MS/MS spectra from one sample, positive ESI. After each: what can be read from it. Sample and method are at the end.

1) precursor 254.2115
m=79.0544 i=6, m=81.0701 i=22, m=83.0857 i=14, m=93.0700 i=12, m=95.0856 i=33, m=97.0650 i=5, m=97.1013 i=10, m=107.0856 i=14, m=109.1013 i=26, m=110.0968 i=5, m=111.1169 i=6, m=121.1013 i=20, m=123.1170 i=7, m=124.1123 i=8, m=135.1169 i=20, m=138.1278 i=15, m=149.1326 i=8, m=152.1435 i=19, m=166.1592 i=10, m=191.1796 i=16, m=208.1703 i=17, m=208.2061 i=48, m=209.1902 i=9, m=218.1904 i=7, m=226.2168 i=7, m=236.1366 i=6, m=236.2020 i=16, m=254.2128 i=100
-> Composition C15H28NO2+; not identified further. Confidence 0.99. Observed at 8.9 min.
Peaks:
- 254.2128 C15H28NO2+ precursor
- 236.2020 C15H26NO+ (H2O lost)
- 226.2168 C14H28NO+ (CO lost)
- 218.1904 C15H24N+ (2 H2O lost)
- 209.1902 C14H25O+ (CH3NO lost)
- 208.2061 C14H26N+ (CH2O2 lost)
- 208.1703 C13H22NO+ (C2H6O lost)
- 191.1796 C14H23+ (CH5NO2 lost)
- 166.1592 C11H20N+ (C4H8O2 lost)
- 152.1435 C10H18N+ (C5H10O2 lost)
- 149.1326 C11H17+ (C4H11NO2 lost)
- 138.1278 C9H16N+ (C6H12O2 lost)
- 135.1169 C10H15+ (C5H13NO2 lost)
- 124.1123 C8H14N+ (C7H14O2 lost)
- 123.1170 C9H15+ (C6H13NO2 lost)
- 121.1013 C9H13+ (C6H15NO2 lost)
- 111.1169 C8H15+ (C7H13NO2 lost)
- 110.0968 C7H12N+ (C8H16O2 lost)
- 109.1013 C8H13+ (C7H15NO2 lost)
- 107.0856 C8H11+ (C7H17NO2 lost)
- 97.1013 C7H13+ (C8H15NO2 lost)
- 97.0650 C6H9O+ (C9H19NO lost)
- 95.0856 C7H11+ (C8H17NO2 lost)
- 93.0700 C7H9+ (C8H19NO2 lost)
- 83.0857 C6H11+ (C9H17NO2 lost)
- 81.0701 C6H9+ (C9H19NO2 lost)
- 79.0544 C6H7+ (C9H21NO2 lost)

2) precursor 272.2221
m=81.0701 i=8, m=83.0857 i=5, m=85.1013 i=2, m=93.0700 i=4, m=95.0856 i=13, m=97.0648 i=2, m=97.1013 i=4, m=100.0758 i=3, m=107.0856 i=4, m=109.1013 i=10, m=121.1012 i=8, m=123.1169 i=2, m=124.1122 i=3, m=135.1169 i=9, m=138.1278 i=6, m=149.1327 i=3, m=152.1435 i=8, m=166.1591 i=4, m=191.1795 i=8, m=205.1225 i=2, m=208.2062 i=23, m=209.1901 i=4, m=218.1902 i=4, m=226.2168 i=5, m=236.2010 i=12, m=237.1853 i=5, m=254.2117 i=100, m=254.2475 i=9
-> C15H30NO3+; most likely C15H29NO3 as [M+H]+. No structure assigned. Confidence 0.98. Observed at 8.9 min.
Chance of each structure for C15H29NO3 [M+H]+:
- 15-amino-15-oxopentadecanoic acid, NC(=O)CCCCCCCCCCCCCC(=O)O (in silico), p=0.16
- none of these, p=0.84
Peaks:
- 254.2117 C15H28NO2+ (H2O lost)
- 237.1853 C15H25O2+ (H2O + NH3 lost)
- 236.2010 C15H26NO+ (2 H2O lost)
- 226.2168 C14H28NO+ (CH2O2 lost)
- 209.1901 C14H25O+ (CH5NO2 lost)
- 208.2062 C14H26N+ (CH2O2 + H2O lost)
- 191.1795 C14H23+ (CH7NO3 lost)
- 166.1591 C11H20N+ (C4H10O3 lost)
- 152.1435 C10H18N+ (C5H12O3 lost)
- 138.1278 C9H16N+ (C6H14O3 lost)
- 135.1169 C10H15+ (C5H15NO3 lost)
- 121.1012 C9H13+ (C6H17NO3 lost)
- 109.1013 C8H13+ (C7H17NO3 lost)
- 107.0856 C8H11+ (C7H19NO3 lost)
- 97.1013 C7H13+ (C8H17NO3 lost)
- 95.0856 C7H11+ (C8H19NO3 lost)
- 93.0700 C7H9+ (C8H21NO3 lost)
- 83.0857 C6H11+ (C9H19NO3 lost)
- 81.0701 C6H9+ (C9H21NO3 lost)

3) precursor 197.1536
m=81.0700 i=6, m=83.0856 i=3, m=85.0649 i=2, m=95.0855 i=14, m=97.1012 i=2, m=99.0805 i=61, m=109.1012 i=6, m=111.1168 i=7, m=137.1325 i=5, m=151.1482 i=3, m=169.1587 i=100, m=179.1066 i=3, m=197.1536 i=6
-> Composition C12H21O2+; not identified further. Confidence 0.99. Observed at 9.0 min.
Peaks:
- 197.1536 C12H21O2+ precursor
- 169.1587 C11H21O+ (CO lost)
- 137.1325 C10H17+ (C2H4O2 lost)
- 111.1168 C8H15+ (C4H6O2 lost)
- 109.1012 C8H13+ (C4H8O2 lost)
- 99.0805 C6H11O+ (C6H10O lost)
- 95.0855 C7H11+ (C5H10O2 lost)
- 81.0700 C6H9+ (C6H12O2 lost)

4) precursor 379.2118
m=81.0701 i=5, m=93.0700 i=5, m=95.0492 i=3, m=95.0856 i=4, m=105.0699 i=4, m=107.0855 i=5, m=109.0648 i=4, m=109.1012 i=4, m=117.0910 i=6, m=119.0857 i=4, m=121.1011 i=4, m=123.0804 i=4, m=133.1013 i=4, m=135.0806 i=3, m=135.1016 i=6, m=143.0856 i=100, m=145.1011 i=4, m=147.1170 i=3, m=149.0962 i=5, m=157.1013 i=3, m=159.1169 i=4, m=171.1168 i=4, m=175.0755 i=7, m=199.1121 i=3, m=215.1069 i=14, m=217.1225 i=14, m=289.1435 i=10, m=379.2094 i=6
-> C21H31O6+; most likely C21H30O6 as [M+H]+. No structure assigned. Confidence 0.84. Observed at 9.0 min.
Peaks:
- 379.2094 C21H31O6+ precursor
- 289.1435 C17H21O4+ (C4H10O2 lost)
- 217.1225 C14H17O2+ (C7H14O4 lost)
- 215.1069 C14H15O2+ (C7H16O4 lost)
- 175.0755 C11H11O2+
- 149.0962 C10H13O+
- 145.1011 C11H13+
- 143.0856 C11H11+
- 135.1016 C6H15O3+
- 133.1013 C10H13+
- 119.0857 C9H11+
- 117.0910 C6H13O2+
- 107.0855 C8H11+
- 95.0856 C7H11+
- 93.0700 C7H9+
- 81.0701 C6H9+

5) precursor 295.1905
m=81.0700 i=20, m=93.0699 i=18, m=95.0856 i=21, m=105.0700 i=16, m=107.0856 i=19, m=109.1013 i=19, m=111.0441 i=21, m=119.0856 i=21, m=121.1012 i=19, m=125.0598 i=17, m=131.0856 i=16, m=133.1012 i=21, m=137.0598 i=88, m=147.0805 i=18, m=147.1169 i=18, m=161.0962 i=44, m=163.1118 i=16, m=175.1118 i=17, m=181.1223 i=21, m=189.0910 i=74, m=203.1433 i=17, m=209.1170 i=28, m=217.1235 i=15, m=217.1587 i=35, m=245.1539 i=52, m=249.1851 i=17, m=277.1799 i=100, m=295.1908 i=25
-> Composition C17H27O4+; not identified further. Confidence 1.00. Observed at 9.0 min.
Peaks:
- 295.1908 C17H27O4+ precursor
- 277.1799 C17H25O3+ (H2O lost)
- 249.1851 C16H25O2+ (CH2O2 lost)
- 245.1539 C16H21O2+ (CH6O2 lost)
- 217.1587 C15H21O+ (C2H6O3 lost)
- 209.1170 C12H17O3+ (C5H10O lost)
- 203.1433 C14H19O+ (C3H8O3 lost)
- 181.1223 C11H17O2+ (C6H10O2 lost)
- 175.1118 C12H15O+ (C5H12O3 lost)
- 163.1118 C11H15O+ (C6H12O3 lost)
- 161.0962 C11H13O+ (C6H14O3 lost)
- 147.1169 C11H15+ (C6H12O4 lost)
- 147.0805 C10H11O+ (C7H16O3 lost)
- 137.0598 C8H9O2+ (C9H18O2 lost)
- 133.1012 C10H13+ (C7H14O4 lost)
- 131.0856 C10H11+ (C7H16O4 lost)
- 125.0598 C7H9O2+ (C10H18O2 lost)
- 121.1012 C9H13+ (C8H14O4 lost)
- 119.0856 C9H11+ (C8H16O4 lost)
- 111.0441 C6H7O2+ (C11H20O2 lost)
- 109.1013 C8H13+ (C9H14O4 lost)
- 107.0856 C8H11+ (C9H16O4 lost)
- 105.0700 C8H9+ (C9H18O4 lost)
- 95.0856 C7H11+
- 93.0699 C7H9+
- 81.0700 C6H9+

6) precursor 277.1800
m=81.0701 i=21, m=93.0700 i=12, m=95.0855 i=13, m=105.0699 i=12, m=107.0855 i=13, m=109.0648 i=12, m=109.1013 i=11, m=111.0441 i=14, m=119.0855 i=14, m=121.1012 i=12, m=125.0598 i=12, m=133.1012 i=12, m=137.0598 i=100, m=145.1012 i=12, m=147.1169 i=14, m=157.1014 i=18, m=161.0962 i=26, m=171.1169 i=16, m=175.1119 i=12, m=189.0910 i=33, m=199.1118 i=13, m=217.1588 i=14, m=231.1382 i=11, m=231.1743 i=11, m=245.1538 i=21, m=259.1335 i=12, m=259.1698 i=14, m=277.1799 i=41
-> Composition C17H25O3+; not identified further. Confidence 1.00. May be an in-source fragment of scan 5. Observed at 9.0 min.
Peaks:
- 277.1799 C17H25O3+ precursor
- 259.1698 C17H23O2+ (H2O lost)
- 245.1538 C16H21O2+ (CH4O lost)
- 231.1743 C16H23O+ (CH2O2 lost)
- 231.1382 C15H19O2+ (C2H6O lost)
- 217.1588 C15H21O+ (C2H4O2 lost)
- 199.1118 C14H15O+ (C3H10O2 lost)
- 189.0910 C12H13O2+ (C5H12O lost)
- 175.1119 C12H15O+ (C5H10O2 lost)
- 171.1169 C13H15+ (C4H10O3 lost)
- 161.0962 C11H13O+ (C6H12O2 lost)
- 157.1014 C12H13+ (C5H12O3 lost)
- 147.1169 C11H15+ (C6H10O3 lost)
- 145.1012 C11H13+ (C6H12O3 lost)
- 137.0598 C8H9O2+ (C9H16O lost)
- 133.1012 C10H13+ (C7H12O3 lost)
- 125.0598 C7H9O2+ (C10H16O lost)
- 121.1012 C9H13+ (C8H12O3 lost)
- 119.0855 C9H11+ (C8H14O3 lost)
- 111.0441 C6H7O2+ (C11H18O lost)
- 109.1013 C8H13+ (C9H12O3 lost)
- 109.0648 C7H9O+ (C10H16O2 lost)
- 107.0855 C8H11+ (C9H14O3 lost)
- 105.0699 C8H9+ (C9H16O3 lost)
- 95.0855 C7H11+ (C10H14O3 lost)
- 93.0700 C7H9+ (C10H16O3 lost)
- 81.0701 C6H9+ (C11H16O3 lost)

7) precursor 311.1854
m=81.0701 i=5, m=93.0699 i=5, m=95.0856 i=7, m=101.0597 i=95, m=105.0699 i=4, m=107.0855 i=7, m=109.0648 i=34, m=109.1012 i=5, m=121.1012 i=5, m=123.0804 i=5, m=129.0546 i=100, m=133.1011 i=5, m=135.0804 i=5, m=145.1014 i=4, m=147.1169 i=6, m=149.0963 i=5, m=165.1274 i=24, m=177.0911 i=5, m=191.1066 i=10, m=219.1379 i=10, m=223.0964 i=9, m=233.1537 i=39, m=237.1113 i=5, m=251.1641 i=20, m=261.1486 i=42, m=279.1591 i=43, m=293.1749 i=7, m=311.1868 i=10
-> Composition C17H27O5+; not identified further. Confidence 0.91. Observed at 9.0 min.
Peaks:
- 311.1868 C17H27O5+ precursor
- 293.1749 C17H25O4+ (H2O lost)
- 279.1591 C16H23O4+ (CH4O lost)
- 261.1486 C16H21O3+ (CH6O2 lost)
- 251.1641 C15H23O3+ (C2H4O2 lost)
- 233.1537 C15H21O2+ (C2H6O3 lost)
- 223.0964 C12H15O4+ (C5H12O lost)
- 219.1379 C14H19O2+ (C3H8O3 lost)
- 191.1066 C12H15O2+ (C5H12O3 lost)
- 177.0911 C11H13O2+ (C6H14O3 lost)
- 165.1274 C11H17O+ (C6H10O4 lost)
- 149.0963 C10H13O+ (C7H14O4 lost)
- 147.1169 C11H15+ (C6H12O5 lost)
- 145.1014 C11H13+ (C6H14O5 lost)
- 135.0804 C9H11O+ (C8H16O4 lost)
- 133.1011 C10H13+ (C7H14O5 lost)
- 129.0546 C6H9O3+ (C11H18O2 lost)
- 123.0804 C8H11O+ (C9H16O4 lost)
- 121.1012 C9H13+ (C8H14O5 lost)
- 109.1012 C8H13+
- 109.0648 C7H9O+
- 107.0855 C8H11+
- 105.0699 C8H9+
- 101.0597 C5H9O2+
- 95.0856 C7H11+
- 93.0699 C7H9+
- 81.0701 C6H9+

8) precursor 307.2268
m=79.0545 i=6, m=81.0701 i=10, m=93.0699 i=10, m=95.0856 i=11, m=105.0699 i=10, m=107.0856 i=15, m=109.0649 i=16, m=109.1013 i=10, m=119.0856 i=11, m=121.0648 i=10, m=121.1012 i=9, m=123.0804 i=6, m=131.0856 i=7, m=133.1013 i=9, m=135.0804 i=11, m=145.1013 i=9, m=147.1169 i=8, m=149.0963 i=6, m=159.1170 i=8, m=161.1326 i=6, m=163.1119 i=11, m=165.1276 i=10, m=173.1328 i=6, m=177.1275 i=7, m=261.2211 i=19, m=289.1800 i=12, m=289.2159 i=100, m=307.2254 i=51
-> Composition C19H31O3+; not identified further. Confidence 1.00. Observed at 9.0 min.
Peaks:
- 307.2254 C19H31O3+ precursor
- 289.2159 C19H29O2+ (H2O lost)
- 261.2211 C18H29O+ (CH2O2 lost)
- 177.1275 C12H17O+ (C7H14O2 lost)
- 173.1328 C13H17+ (C6H14O3 lost)
- 165.1276 C11H17O+ (C8H14O2 lost)
- 163.1119 C11H15O+ (C8H16O2 lost)
- 161.1326 C12H17+ (C7H14O3 lost)
- 159.1170 C12H15+ (C7H16O3 lost)
- 149.0963 C10H13O+ (C9H18O2 lost)
- 147.1169 C11H15+ (C8H16O3 lost)
- 145.1013 C11H13+ (C8H18O3 lost)
- 135.0804 C9H11O+ (C10H20O2 lost)
- 133.1013 C10H13+ (C9H18O3 lost)
- 131.0856 C10H11+ (C9H20O3 lost)
- 123.0804 C8H11O+ (C11H20O2 lost)
- 121.1012 C9H13+ (C10H18O3 lost)
- 121.0648 C8H9O+ (C11H22O2 lost)
- 119.0856 C9H11+ (C10H20O3 lost)
- 109.1013 C8H13+ (C11H18O3 lost)
- 109.0649 C7H9O+ (C12H22O2 lost)
- 107.0856 C8H11+
- 105.0699 C8H9+
- 95.0856 C7H11+
- 93.0699 C7H9+
- 81.0701 C6H9+
- 79.0545 C6H7+

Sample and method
Source given for the study: environmental samples
MS platform: Q Exactive
Study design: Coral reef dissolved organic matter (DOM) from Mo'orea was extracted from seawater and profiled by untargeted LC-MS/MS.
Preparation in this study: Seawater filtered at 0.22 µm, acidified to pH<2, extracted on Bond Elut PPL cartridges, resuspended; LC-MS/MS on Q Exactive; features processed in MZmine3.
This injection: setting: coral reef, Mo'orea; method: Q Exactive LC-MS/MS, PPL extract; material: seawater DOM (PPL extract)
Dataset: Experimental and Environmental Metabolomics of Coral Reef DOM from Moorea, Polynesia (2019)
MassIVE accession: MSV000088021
